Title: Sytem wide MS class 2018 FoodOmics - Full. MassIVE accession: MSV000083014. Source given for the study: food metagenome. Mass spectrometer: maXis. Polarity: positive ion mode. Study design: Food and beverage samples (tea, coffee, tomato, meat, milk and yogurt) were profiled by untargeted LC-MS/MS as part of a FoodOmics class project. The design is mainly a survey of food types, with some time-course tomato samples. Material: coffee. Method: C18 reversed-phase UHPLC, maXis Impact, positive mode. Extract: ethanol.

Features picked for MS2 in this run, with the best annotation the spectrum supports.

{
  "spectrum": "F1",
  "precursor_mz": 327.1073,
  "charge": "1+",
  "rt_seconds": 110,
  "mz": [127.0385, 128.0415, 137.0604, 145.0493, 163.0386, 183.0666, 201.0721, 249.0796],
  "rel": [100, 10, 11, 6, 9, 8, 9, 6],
  "annotation": ["C6H7O3+", "", "C8H9O2+", "C6H9O4+", "C9H7O3+", "", "", ""]
}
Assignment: Ion formula C15H19O8+; adduct and structure open. Confidence 1.00.

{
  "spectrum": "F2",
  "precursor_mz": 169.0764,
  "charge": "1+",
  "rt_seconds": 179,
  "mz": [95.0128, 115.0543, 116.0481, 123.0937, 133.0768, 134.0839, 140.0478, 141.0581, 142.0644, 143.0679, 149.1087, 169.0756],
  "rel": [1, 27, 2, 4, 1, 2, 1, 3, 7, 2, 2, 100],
  "annotation": ["", "C9H7+ loss of C2H2N2", "", "", "", "", "", "C10H7N+•", "C10H8N+ loss of HCN", "", "", "C11H9N2+ precursor"]
}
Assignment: Ion C11H9N2+, likely [M+H]+ of C11H8N2; structure open. Class: Indoles and derivatives. Confidence 0.99.
Structure candidates for C11H8N2 [M+H]+, most likely first: Norharman, c1ccc2c(c1)[nH]c1cnccc12: 7% | Carboline, c1ccc2c(c1)[nH]c1ncccc12: 5% | something else: 88%

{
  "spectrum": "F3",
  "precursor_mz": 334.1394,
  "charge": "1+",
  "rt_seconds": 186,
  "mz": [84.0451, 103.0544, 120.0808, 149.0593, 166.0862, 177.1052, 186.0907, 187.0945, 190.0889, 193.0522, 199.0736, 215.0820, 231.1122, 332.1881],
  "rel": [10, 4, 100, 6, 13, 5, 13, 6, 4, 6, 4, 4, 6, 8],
  "annotation": ["C4H6NO+", "", "C8H10N+", "C9H9O2+", "C9H12NO2+", "", "C12H12NO+", "", "", "", "", "C12H11N2O2+", "C13H15N2O2+", ""]
}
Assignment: Ion formula C16H20N3O5+; adduct and structure open. Confidence 0.99.

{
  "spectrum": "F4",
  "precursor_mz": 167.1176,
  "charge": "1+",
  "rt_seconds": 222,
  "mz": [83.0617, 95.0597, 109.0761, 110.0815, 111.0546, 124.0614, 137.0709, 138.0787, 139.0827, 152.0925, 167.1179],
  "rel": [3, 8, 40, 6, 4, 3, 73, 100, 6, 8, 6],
  "annotation": ["", "C5H7N2+ loss of C4H8O", "C6H9N2+ loss of C3H6O", "", "", "", "C7H9N2O+ loss of C2H6", "C7H10N2O+•", "", "", "C9H15N2O+ precursor"]
}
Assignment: Ion C9H15N2O+, likely [M+H]+ of C9H14N2O; structure open. Class: Diazines. Confidence 1.00.
Structure candidates for C9H14N2O [M+H]+, most likely first: CCC(C)c1nccnc1OC: 49% | something else: 51%

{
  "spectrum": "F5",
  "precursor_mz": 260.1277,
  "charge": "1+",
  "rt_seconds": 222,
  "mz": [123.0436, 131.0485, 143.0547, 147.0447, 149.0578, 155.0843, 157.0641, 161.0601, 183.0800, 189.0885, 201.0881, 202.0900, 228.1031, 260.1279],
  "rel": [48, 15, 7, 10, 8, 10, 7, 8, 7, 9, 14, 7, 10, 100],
  "annotation": ["C7H7O2+", "C9H7O+", "", "C9H7O2+", "", "", "C11H9O+", "C10H9O2+ loss of C5H9NO", "C13H11O+ loss of C2H7NO2", "", "", "", "", "C15H18NO3+ precursor"]
}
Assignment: Ion formula C15H18NO3+; adduct and structure open. Confidence 0.90.
